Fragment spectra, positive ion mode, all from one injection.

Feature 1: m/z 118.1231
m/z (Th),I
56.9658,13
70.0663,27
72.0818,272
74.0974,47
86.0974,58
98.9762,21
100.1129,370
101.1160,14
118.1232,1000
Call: Best structure, with high confidence: N,N-Diethylethanolamine, CCN(CC)CCO (C6H15NO, [M+H]+). Likely class: Organonitrogen compounds. Retention 1 s.
Chance of each structure for C6H15NO [M+H]+: N,N-Diethylethanolamine, CCN(CC)CCO (0.97) | none of these (0.03)
Assigned peaks: 70.0663 = C4H8N+ | 72.0818 = C4H10N+ | 74.0974 = C4H12N+ | 86.0974 = C5H12N+ | 100.1129 = C6H14N+ | 118.1232 = precursor

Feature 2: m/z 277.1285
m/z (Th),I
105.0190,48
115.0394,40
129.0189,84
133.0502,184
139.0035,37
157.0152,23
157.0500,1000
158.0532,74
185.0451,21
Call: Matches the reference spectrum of Triethyl citrate. Formula C12H20O7, ion [M+H]+, structure CCOC(=O)CC(O)(CC(=O)OCC)C(=O)OCC. Class: Organic acids and derivatives > Carboxylic acids and derivatives. Retention 2 s.
Assigned peaks: 105.0190 = C3H5O4+ | 115.0394 = C5H7O3+ | 129.0189 = C5H5O4+ | 133.0502 = C5H9O4+ | 157.0500 = C7H9O4+

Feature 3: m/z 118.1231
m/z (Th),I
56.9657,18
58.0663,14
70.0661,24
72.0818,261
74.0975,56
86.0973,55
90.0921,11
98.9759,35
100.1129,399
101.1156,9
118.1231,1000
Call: Best structure, with high confidence: N,N-Diethylethanolamine, CCN(CC)CCO (C6H15NO, [M+H]+). Likely class: Organonitrogen compounds. Retention 32 s.
Chance of each structure for C6H15NO [M+H]+: N,N-Diethylethanolamine, CCN(CC)CCO (0.97) | none of these (0.03)
Assigned peaks: 70.0661 = C4H8N+ | 72.0818 = C4H10N+ | 74.0975 = C4H12N+ | 86.0973 = C5H12N+ | 100.1129 = C6H14N+ | 118.1231 = precursor

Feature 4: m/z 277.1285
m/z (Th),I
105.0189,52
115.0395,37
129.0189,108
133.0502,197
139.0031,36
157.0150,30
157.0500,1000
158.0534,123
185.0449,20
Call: Putatively Triethyl citrate (C12H20O7, [M+H]+): O=C(CC(O)(CC(=O)OCC)C(=O)OCC)OCC. Class: Organic acids and derivatives > Carboxylic acids and derivatives. Retention 48 s.
Assigned peaks: 105.0189 = C3H5O4+ | 115.0395 = C5H7O3+ | 129.0189 = C5H5O4+ | 133.0502 = C5H9O4+ | 157.0500 = C7H9O4+

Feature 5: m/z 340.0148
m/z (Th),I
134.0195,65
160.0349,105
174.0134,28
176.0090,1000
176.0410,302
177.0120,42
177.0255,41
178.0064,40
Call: Not annotated. Retention 79 s.

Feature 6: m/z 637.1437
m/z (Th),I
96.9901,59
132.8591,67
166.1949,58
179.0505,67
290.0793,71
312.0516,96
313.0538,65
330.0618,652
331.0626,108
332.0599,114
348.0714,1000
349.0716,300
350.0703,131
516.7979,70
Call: No confident match or formula. Retention 96 s.

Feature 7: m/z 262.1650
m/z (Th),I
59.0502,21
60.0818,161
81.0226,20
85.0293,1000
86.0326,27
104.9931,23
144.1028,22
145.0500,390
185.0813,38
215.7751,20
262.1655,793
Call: CAR 5:0;O, C12H23NO5, [M+H]+; acylcarnitine by its class-specific fragments. Retention 150 s.
Assigned peaks: 60.0818 = C3H10N+ | 85.0293 = C4H5O2+ | 145.0500 = C6H9O4+ | 262.1655 = precursor

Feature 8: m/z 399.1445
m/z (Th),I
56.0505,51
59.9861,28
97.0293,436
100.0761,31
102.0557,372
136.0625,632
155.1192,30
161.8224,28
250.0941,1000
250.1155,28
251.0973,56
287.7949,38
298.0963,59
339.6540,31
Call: C15H22N6O5S, seen as [M+H]+. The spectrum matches S-adenosyl-L-methionine, C[S+](CCC(N)C(=O)[O-])CC1OC(n2cnc3c(N)ncnc32)C(O)C1O (MSI level 2). Compound class: Nucleosides, nucleotides, and analogues > 5-deoxyribonucleosides. Retention 159 s.
Assigned peaks: 97.0293 = C5H5O2+ | 102.0557 = C4H8NO2+ | 136.0625 = C5H6N5+ protonated adenine | 250.0941 = C10H12N5O3+ from *CC1OC(n2cnc3c(N)ncnc32)C(O)C1O | 298.0963 = C14H12N5O3+

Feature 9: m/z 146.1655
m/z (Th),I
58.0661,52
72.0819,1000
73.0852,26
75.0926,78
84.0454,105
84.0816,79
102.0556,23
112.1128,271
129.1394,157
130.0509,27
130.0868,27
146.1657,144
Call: [M+H]+ of spermidine (C7H19N3); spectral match. NCCCCNCCCN. (Organic nitrogen compounds > Organonitrogen compounds). Retention 168 s.
Assigned peaks: 58.0661 = C3H8N+ | 72.0819 = C4H10N+ from *CCCCN | 75.0926 = C3H11N2+ | 129.1394 = C7H17N2+ | 146.1657 = precursor

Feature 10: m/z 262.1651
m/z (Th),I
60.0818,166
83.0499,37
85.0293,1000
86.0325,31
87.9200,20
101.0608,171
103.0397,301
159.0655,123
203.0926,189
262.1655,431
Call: Fragments are those of a acylcarnitine. Mass fits CAR 5:0;O, C12H23NO5, as [M+H]+. Retention 177 s.
Assigned peaks: 60.0818 = C3H10N+ | 85.0293 = C4H5O2+ | 101.0608 = C5H9O2+ | 103.0397 = C4H7O3+ | 159.0655 = C7H11O4+ | 203.0926 = C9H15O5+ | 262.1655 = precursor

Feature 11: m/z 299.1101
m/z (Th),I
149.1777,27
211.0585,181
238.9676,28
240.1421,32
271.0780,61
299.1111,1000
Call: Best structure, with high confidence: Triethyl citrate, CCOC(=O)CC(O)(CC(=O)OCC)C(=O)OCC (C12H20O7, [M+Na]+). Likely class: Carboxylic acids and derivatives. Retention 310 s.
Chance of each structure for C12H20O7 [M+Na]+: Triethyl citrate, CCOC(=O)CC(O)(CC(=O)OCC)C(=O)OCC (0.94) | none of these (0.06)
Assigned peaks: 211.0585 = C8H12NaO5+ | 299.1111 = precursor

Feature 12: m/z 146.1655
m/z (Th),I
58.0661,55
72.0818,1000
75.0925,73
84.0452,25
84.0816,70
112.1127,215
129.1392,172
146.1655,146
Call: C7H19N3, seen as [M+H]+. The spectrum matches spermidine, NCCCCNCCCN (MSI level 2). Compound class: Organic nitrogen compounds / Organonitrogen compounds. Retention 335 s.
Assigned peaks: 58.0661 = C3H8N+ | 72.0818 = C4H10N+ from *CCCCN | 75.0925 = C3H11N2+ | 129.1392 = C7H17N2+ | 146.1655 = precursor

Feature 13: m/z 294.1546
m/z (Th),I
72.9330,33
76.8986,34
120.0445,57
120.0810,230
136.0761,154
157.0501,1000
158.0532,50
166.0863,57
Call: Composition C12H24NO7+; not identified further. Likely class: Carboxylic acids and derivatives. Retention 371 s.
Assigned peaks: 157.0501 = C7H9O4+ | 166.0863 = C9H12NO2+

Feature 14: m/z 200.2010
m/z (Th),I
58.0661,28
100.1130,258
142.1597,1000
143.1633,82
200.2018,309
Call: Likely formula C12H25NO ([M+H]+, ion C12H26NO+). Retention 438 s.
Chance of each structure for C12H25NO [M+H]+: 4-(dibutylamino)butan-2-one, CCCCN(CCCC)CCC(C)=O (0.39) | none of these (0.61)
Assigned peaks: 100.1130 = C6H14N+ | 142.1597 = C9H20N+ | 200.2018 = precursor

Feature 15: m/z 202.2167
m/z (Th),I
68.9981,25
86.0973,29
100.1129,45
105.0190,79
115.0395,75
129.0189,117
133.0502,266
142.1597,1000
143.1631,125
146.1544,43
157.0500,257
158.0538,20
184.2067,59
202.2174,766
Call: Likely formula C12H27NO ([M+H]+, ion C12H28NO+). Retention 490 s.
Chance of each structure for C12H27NO [M+H]+: 4-(dibutylamino)butan-2-ol, CCCCN(CCCC)CCC(C)O (in silico) (0.15) | 1-(dibutylamino)butan-2-ol, CCCCN(CCCC)CC(O)CC (0.05) | none of these (0.80)
Assigned peaks: 100.1129 = C6H14N+ | 142.1597 = C9H20N+ | 146.1544 = C8H20NO+ | 184.2067 = C12H26N+ | 202.2174 = precursor

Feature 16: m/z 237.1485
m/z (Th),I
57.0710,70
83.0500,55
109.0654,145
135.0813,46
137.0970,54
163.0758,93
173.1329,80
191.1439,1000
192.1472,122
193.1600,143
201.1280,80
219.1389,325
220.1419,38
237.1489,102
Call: Likely formula C14H20O3 ([M+H]+, ion C14H21O3+). Retention 563 s.
Assigned peaks: 57.0710 = C4H9+ | 83.0500 = C5H7O+ | 109.0654 = C7H9O+ | 135.0813 = C9H11O+ | 137.0970 = C9H13O+ | 163.0758 = C10H11O2+ | 173.1329 = C13H17+ | 191.1439 = C13H19O+ | 193.1600 = C13H21O+ | 201.1280 = C14H17O+ | 219.1389 = C14H19O2+ | 237.1489 = precursor

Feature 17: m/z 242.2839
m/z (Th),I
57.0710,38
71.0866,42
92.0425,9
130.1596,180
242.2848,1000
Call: Composition C16H36N+; not identified further. Likely class: Organonitrogen compounds. Retention 568 s.
Assigned peaks: 57.0710 = C4H9+ | 71.0866 = C5H11+ | 130.1596 = C8H20N+ | 242.2848 = precursor

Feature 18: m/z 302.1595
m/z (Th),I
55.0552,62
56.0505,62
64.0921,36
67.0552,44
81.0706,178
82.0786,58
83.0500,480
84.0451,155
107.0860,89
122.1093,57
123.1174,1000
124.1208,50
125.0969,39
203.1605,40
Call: Composition C14H24NO6+; not identified further. Retention 595 s.
Assigned peaks: 55.0552 = C4H7+ | 56.0505 = C3H6N+ | 67.0552 = C5H7+ | 81.0706 = C6H9+ | 83.0500 = C5H7O+ | 84.0451 = C4H6NO+ | 107.0860 = C8H11+ | 123.1174 = C9H15+

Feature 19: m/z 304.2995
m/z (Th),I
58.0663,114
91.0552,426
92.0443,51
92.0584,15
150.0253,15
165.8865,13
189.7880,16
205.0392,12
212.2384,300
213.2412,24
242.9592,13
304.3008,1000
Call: Benzododecinium, CCCCCCCCCCCC[N+](C)(C)Cc1ccccc1 or a close isomer (C21H38N, [M]+). Likely class: Benzene and substituted derivatives. Retention 642 s.
Chance of each structure for C21H38N [M]+: Benzododecinium, CCCCCCCCCCCC[N+](C)(C)Cc1ccccc1 (0.95) | none of these (0.05)
Assigned peaks: 58.0663 = C3H8N+ | 91.0552 = C7H7+ | 212.2384 = C14H30N+ | 304.3008 = precursor

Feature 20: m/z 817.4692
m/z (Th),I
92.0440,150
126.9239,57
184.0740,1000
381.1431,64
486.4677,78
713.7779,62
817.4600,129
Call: Unassigned. Retention 643 s.

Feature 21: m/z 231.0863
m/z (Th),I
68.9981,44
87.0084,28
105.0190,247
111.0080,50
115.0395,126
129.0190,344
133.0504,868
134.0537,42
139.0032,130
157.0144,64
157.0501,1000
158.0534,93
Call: Likely formula C10H14O6 ([M+H]+, ion C10H15O6+). Retention 653 s.
Chance of each structure: 5-ethoxy-3-ethoxycarbonyl-3-hydroxy-5-oxopentanoic acid, CCOC(=O)CC(O)(CC(=O)O)C(=O)OCC as [M+H-H2O]+ (0.07) | CCOC(=O)CC(=O)CC(=O)C(=O)OCC as [M+H]+ (in silico) (0.06) | CCOC(=O)CC(O)(CC(=O)OCC)C(=O)O as [M+H-H2O]+ (0.05) | none of these (0.82)
Assigned peaks: 68.9981 = C3HO2+ | 105.0190 = C3H5O4+ | 111.0080 = C5H3O3+ | 115.0395 = C5H7O3+ | 129.0190 = C5H5O4+ | 133.0504 = C5H9O4+ | 157.0144 = C6H5O5+ | 157.0501 = C7H9O4+

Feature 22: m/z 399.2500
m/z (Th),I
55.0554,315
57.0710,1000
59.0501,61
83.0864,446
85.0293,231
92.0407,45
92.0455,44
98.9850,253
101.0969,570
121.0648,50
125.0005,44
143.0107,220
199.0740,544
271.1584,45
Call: C18H39O7P, seen as [M+H]+. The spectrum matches Tri(butoxyethyl)phosphate, C(COCCCC)OP(=O)(OCCOCCCC)OCCOCCCC (MSI level 2). Compound class: Organic phosphoric acids and derivatives. Retention 660 s.
Assigned peaks: 55.0554 = C4H7+ | 57.0710 = C4H9+ from *CCCC | 59.0501 = C3H7O+ | 83.0864 = C6H11+ | 98.9850 = H4O4P+ | 101.0969 = C6H13O+ from *CCOCCCC | 125.0005 = C2H6O4P+ | 143.0107 = C2H8O5P+ | 199.0740 = C6H16O5P+

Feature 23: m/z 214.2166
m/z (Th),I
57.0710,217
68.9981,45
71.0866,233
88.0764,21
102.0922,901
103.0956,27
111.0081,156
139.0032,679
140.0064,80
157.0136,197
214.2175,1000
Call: Likely formula C13H27NO ([M+H]+, ion C13H28NO+). Retention 666 s.
Chance of each structure for C13H27NO [M+H]+: N-octylpentanamide, CCCCCCCCNC(=O)CCCC (0.10) | 3-methyl-N-octylbutanamide, CCCCCCCCNC(=O)CC(C)C (0.04) | none of these (0.86)
Assigned peaks: 57.0710 = C4H9+ | 71.0866 = C5H11+ | 102.0922 = C5H12NO+ | 214.2175 = precursor

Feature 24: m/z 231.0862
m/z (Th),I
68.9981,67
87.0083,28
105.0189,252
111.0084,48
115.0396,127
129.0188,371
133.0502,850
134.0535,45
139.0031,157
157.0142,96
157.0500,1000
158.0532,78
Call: Likely formula C10H14O6 ([M+H]+, ion C10H15O6+). Retention 702 s.
Chance of each structure: 5-ethoxy-3-ethoxycarbonyl-3-hydroxy-5-oxopentanoic acid, CCOC(=O)CC(O)(CC(=O)O)C(=O)OCC as [M+H-H2O]+ (0.07) | CCOC(=O)CC(=O)CC(=O)C(=O)OCC as [M+H]+ (in silico) (0.06) | CCOC(=O)CC(O)(CC(=O)OCC)C(=O)O as [M+H-H2O]+ (0.05) | none of these (0.82)
Assigned peaks: 68.9981 = C3HO2+ | 105.0189 = C3H5O4+ | 111.0084 = C5H3O3+ | 115.0396 = C5H7O3+ | 129.0188 = C5H5O4+ | 133.0502 = C5H9O4+ | 157.0142 = C6H5O5+ | 157.0500 = C7H9O4+

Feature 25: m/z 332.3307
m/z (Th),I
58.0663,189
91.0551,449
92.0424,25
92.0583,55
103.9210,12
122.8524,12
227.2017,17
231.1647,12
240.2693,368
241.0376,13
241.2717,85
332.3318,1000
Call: Benzyl-dimethyl-tetradecylammonium, CCCCCCCCCCCCCC[N+](C)(C)Cc1ccccc1 or a close isomer (C23H42N, [M]+). Likely class: Benzene and substituted derivatives. Retention 702 s.
Chance of each structure for C23H42N [M]+: Benzyl-dimethyl-tetradecylammonium, CCCCCCCCCCCCCC[N+](C)(C)Cc1ccccc1 (0.97) | none of these (0.03)
Assigned peaks: 58.0663 = C3H8N+ | 91.0551 = C7H7+ | 240.2693 = C16H34N+ | 332.3318 = precursor

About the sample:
Organism or sample type: Homo sapiens
Mass spectrometer: Q Exactive
Study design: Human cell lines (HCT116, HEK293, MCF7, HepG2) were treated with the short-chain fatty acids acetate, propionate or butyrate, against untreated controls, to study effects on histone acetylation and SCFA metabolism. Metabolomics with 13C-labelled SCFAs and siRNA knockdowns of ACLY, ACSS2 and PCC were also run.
This injection: material: cultured cells
Dataset: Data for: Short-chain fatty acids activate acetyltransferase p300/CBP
